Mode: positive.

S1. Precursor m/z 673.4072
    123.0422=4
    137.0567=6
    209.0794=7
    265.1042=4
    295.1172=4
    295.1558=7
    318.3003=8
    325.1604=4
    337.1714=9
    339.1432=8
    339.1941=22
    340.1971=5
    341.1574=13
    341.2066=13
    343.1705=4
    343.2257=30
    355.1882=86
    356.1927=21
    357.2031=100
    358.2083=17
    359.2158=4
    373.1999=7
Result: C40H58NaO7+; most likely C40H58O7 as [M+Na]+. No structure assigned. (p = 0.93). tR 4.5 min.
Assigned peaks: 137.0567 C6H10NaO2+; 295.1172 C15H19O6+; 339.1432 C17H23O7+; 339.1941 C22H27O3+; 341.1574 C15H26NaO7+; 343.2257 C22H31O3+; 355.1882 C20H28NaO4+; 357.2031 C20H30NaO4+; 373.1999 C22H29O5+

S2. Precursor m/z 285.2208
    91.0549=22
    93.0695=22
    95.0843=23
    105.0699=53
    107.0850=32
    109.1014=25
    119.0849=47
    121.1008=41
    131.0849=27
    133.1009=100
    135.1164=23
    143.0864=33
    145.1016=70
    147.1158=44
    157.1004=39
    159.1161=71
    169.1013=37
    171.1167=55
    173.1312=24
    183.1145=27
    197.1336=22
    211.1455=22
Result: The ion is C20H29O+. (p = 1.00). tR 4.8 min.
Assigned peaks: 91.0549 C7H7+; 93.0695 C7H9+; 105.0699 C8H9+; 107.0850 C8H11+; 109.1014 C8H13+; 119.0849 C9H11+; 121.1008 C9H13+; 131.0849 C10H11+; 133.1009 C10H13+; 135.1164 C10H15+; 145.1016 C11H13+; 147.1158 C11H15+; 157.1004 C12H13+; 159.1161 C12H15+; 169.1013 C13H13+; 171.1167 C13H15+; 173.1312 C13H17+

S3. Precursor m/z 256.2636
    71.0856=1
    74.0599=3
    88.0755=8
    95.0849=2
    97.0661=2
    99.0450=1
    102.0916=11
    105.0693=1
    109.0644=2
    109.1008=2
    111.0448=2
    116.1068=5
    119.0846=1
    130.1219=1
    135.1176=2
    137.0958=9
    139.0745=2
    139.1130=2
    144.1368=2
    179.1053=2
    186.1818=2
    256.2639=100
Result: C16H34NO+; most likely C16H33NO as [M+H]+. No structure assigned. Class: Fatty Acyls. (p = 0.90). tR 5.9 min.
Assigned peaks: 71.0856 C5H11+; 74.0599 C3H8NO+; 88.0755 C4H10NO+; 95.0849 C7H11+; 102.0916 C5H12NO+; 109.1008 C8H13+; 116.1068 C6H14NO+; 130.1219 C7H16NO+; 135.1176 C10H15+; 256.2639 C16H34NO+ precursor

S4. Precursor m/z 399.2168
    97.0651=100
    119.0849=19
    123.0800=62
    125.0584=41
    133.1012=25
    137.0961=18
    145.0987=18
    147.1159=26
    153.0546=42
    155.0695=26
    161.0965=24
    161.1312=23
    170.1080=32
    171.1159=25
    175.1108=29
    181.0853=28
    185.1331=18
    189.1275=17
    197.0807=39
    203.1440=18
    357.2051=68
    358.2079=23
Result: The ion is C24H31O5+. (p = 0.98). tR 4.9 min.
Assigned peaks: 97.0651 C6H9O+; 119.0849 C9H11+; 123.0800 C8H11O+; 133.1012 C10H13+; 137.0961 C9H13O+; 147.1159 C11H15+; 153.0546 C8H9O3+; 155.0695 C8H11O3+; 161.0965 C11H13O+; 170.1080 C13H14+•; 171.1159 C13H15+; 175.1108 C12H15O+; 181.0853 C10H13O3+; 185.1331 C14H17+; 189.1275 C13H17O+; 197.0807 C10H13O4+; 357.2051 C22H29O4+ (C2H2O lost)
Ranked candidates: Verrucosidin, COc1c(C)c(C2(C)OC2C(C)=CC(C)=CC2(C)OC(C)C3(C)OC23)oc(=O)c1C as [M+H-H2O]+ 13%; Verrucosidinol, COc1c(C)c(C(C)(O)C(O)C(C)=CC(C)=CC2(C)OC(C)C3(C)OC23)oc(=O)c1C as [M+H-2H2O]+ 10%; Penicyrone B, COc1c(C)c(C(C)(O)C=C(C)C(O)C(C)=CC2(C)OC(C)C3(C)OC23)oc(=O)c1C as [M+H-2H2O]+ 10%; none of these 67%

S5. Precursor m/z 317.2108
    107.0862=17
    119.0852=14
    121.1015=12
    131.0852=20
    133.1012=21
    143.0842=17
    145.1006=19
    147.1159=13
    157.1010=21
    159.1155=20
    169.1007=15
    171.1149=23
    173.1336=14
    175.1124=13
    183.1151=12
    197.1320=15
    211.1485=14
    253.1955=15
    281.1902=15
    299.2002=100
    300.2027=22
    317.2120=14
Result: C20H29O3+; most likely C20H28O3 as [M+H]+. No structure assigned. (p = 0.92). tR 5.1 min.
Assigned peaks: 107.0862 C8H11+; 119.0852 C9H11+; 121.1015 C9H13+; 131.0852 C10H11+; 133.1012 C10H13+; 145.1006 C11H13+; 147.1159 C11H15+; 157.1010 C12H13+; 169.1007 C13H13+; 175.1124 C12H15O+; 197.1320 C15H17+; 211.1485 C16H19+; 253.1955 C19H25+ (CH2O2 + H2O lost); 281.1902 C20H25O+ (2 H2O lost); 299.2002 C20H27O2+ (H2O lost); 317.2120 C20H29O3+ precursor
Ranked candidates for C20H28O3 [M+H]+: CC1=CCCC2(C)OC2CCC(C)=CC2OC(=O)C(C)=C2CC1 5%; CC1=CC2OC(=O)C(C)=C2CCC2(C)CCC=C(C)C(CC1)O2 4%; isosarcophine, CC1=CC2OC(=O)C(C)=C2CCC2(C)OC2CCC(C)=CCC1 3%; none of these 88%

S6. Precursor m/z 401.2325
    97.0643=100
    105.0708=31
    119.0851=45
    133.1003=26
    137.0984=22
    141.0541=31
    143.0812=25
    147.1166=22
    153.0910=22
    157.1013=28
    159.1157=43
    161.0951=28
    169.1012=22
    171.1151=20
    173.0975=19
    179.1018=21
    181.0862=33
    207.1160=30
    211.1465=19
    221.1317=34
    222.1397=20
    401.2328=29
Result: C24H33O5+; most likely C24H32O5 as [M+H]+. No structure assigned. (p = 0.91). tR 5.1 min.
Assigned peaks: 97.0643 C6H9O+; 119.0851 C9H11+; 133.1003 C10H13+; 141.0541 C7H9O3+; 147.1166 C11H15+; 153.0910 C9H13O2+; 157.1013 C12H13+; 159.1157 C12H15+; 161.0951 C11H13O+; 169.1012 C13H13+; 181.0862 C10H13O3+; 207.1160 C16H15+; 221.1317 C17H17+; 222.1397 C17H18+•; 401.2328 C24H33O5+ precursor
Ranked candidates for C24H32O5 [M+H]+: Deoxyverrucosidin, COc1c(C)c(C(C)=CC(C)=CC(C)=CC2(C)OC(C)C3(C)OC23)oc(=O)c1C 40%; none of these 60%

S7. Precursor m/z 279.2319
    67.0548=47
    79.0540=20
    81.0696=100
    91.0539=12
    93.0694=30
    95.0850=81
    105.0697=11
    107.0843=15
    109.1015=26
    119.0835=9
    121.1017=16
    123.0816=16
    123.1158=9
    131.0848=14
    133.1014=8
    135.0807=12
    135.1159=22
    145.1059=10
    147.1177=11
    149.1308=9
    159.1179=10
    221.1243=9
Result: The ion is C18H31O2+. (p = 1.00). tR 5.1 min.
Assigned peaks: 67.0548 C5H7+; 79.0540 C6H7+; 81.0696 C6H9+; 91.0539 C7H7+; 93.0694 C7H9+; 95.0850 C7H11+; 105.0697 C8H9+; 109.1015 C8H13+; 121.1017 C9H13+; 123.1158 C9H15+; 131.0848 C10H11+; 133.1014 C10H13+; 135.0807 C9H11O+; 135.1159 C10H15+

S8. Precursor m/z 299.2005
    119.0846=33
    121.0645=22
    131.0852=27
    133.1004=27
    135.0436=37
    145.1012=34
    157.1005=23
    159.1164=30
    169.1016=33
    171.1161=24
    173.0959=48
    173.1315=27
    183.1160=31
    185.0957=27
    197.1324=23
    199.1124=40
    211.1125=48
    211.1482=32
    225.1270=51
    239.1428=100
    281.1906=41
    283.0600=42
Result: The ion is C20H27O2+. (p = 0.99). tR 4.3 min.
Assigned peaks: 119.0846 C9H11+; 121.0645 C8H9O+; 131.0852 C10H11+; 133.1004 C10H13+; 135.0436 C8H7O2+; 145.1012 C11H13+; 157.1005 C12H13+; 159.1164 C12H15+; 169.1016 C13H13+; 171.1161 C13H15+; 173.0959 C12H13O+; 173.1315 C13H17+; 183.1160 C14H15+; 185.0957 C13H13O+; 197.1324 C15H17+; 199.1124 C14H15O+; 211.1482 C16H19+ (C4H8O2 lost); 225.1270 C16H17O+ (C4H10O lost); 239.1428 C17H19O+ (C3H8O lost); 281.1906 C20H25O+ (H2O lost)

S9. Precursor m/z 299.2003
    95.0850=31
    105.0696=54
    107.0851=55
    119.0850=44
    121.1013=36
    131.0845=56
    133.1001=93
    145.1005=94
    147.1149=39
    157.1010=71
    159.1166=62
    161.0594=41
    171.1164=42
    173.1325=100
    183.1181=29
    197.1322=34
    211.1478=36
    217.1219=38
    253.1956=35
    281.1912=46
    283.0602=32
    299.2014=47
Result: The ion is C20H27O2+. (p = 0.99). tR 4.8 min.
Assigned peaks: 95.0850 C7H11+; 105.0696 C8H9+; 107.0851 C8H11+; 119.0850 C9H11+; 121.1013 C9H13+; 131.0845 C10H11+; 133.1001 C10H13+; 145.1005 C11H13+; 157.1010 C12H13+; 159.1166 C12H15+; 161.0594 C10H9O2+; 171.1164 C13H15+; 173.1325 C13H17+; 197.1322 C15H17+; 211.1478 C16H19+ (C4H8O2 lost); 217.1219 C14H17O2+ (C6H10 lost); 253.1956 C19H25+ (CH2O2 lost); 299.2014 C20H27O2+ precursor

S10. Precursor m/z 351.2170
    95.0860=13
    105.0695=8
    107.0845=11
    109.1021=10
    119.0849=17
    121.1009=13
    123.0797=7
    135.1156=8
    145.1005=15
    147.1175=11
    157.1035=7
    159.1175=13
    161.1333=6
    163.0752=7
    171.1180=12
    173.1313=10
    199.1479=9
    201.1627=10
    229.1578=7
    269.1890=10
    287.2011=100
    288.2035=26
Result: The ion is C20H31O5+. (p = 1.00). tR 4.2 min.
Assigned peaks: 95.0860 C7H11+; 105.0695 C8H9+; 107.0845 C8H11+; 119.0849 C9H11+; 121.1009 C9H13+; 123.0797 C8H11O+; 145.1005 C11H13+; 147.1175 C11H15+; 159.1175 C12H15+; 163.0752 C10H11O2+; 173.1313 C13H17+; 199.1479 C15H19+; 201.1627 C15H21+; 229.1578 C16H21O+; 269.1890 C19H25O+ (CH6O4 lost); 287.2011 C19H27O2+ (CH2O2 + H2O lost)

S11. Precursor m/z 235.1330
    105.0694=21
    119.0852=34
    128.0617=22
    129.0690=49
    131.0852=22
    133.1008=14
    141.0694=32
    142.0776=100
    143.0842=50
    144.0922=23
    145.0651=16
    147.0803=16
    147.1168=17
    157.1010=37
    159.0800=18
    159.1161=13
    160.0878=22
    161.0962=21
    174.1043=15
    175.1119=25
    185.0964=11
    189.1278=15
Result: The ion is C14H19O3+. (p = 1.00). tR 4.6 min.
Assigned peaks: 105.0694 C8H9+; 119.0852 C9H11+; 128.0617 C10H8+•; 129.0690 C10H9+; 131.0852 C10H11+; 133.1008 C10H13+; 141.0694 C11H9+ (C3H10O3 lost); 142.0776 C11H10+•; 144.0922 C11H12+•; 145.0651 C10H9O+ (C4H10O2 lost); 147.0803 C10H11O+ (C4H8O2 lost); 147.1168 C11H15+ (C3H4O3 lost); 157.1010 C12H13+ (C2H6O3 lost); 159.0800 C11H11O+ (C3H8O2 lost); 159.1161 C12H15+ (C2H4O3 lost); 160.0878 C11H12O+•; 161.0962 C11H13O+ (C3H6O2 lost); 174.1043 C12H14O+•; 175.1119 C12H15O+ (C2H4O2 lost); 185.0964 C13H13O+ (CH6O2 lost); 189.1278 C13H17O+ (CH2O2 lost)

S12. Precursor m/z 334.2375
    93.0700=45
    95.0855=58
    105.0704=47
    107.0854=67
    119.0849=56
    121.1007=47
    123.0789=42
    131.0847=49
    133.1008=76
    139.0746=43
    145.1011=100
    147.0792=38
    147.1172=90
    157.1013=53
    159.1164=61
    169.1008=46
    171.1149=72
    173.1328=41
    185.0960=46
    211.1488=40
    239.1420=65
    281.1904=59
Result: C20H32NO3+; most likely C20H28O3 as [M+NH4]+. No structure assigned. (p = 0.84). tR 4.8 min.
Assigned peaks: 93.0700 C7H9+; 95.0855 C7H11+; 105.0704 C8H9+; 107.0854 C8H11+; 119.0849 C9H11+; 121.1007 C9H13+; 131.0847 C10H11+; 133.1008 C10H13+; 139.0746 C8H11O2+; 145.1011 C11H13+; 147.1172 C11H15+; 157.1013 C12H13+; 159.1164 C12H15+; 169.1008 C13H13+; 173.1328 C13H17+; 239.1420 C17H19O+ (C3H13NO2 lost); 281.1904 C20H25O+ (2 H2O + NH3 lost)

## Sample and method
Organism or sample type: Ochroconis constricta
MS platform: impact HD
Preparation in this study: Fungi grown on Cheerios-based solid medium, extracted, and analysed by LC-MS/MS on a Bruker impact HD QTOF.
Material: fungal culture extract
Medium: Cheerios-based medium
Project: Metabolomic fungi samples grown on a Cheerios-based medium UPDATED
Tags: Metabolomic, fungi, Microbes, Cheerios
Accession: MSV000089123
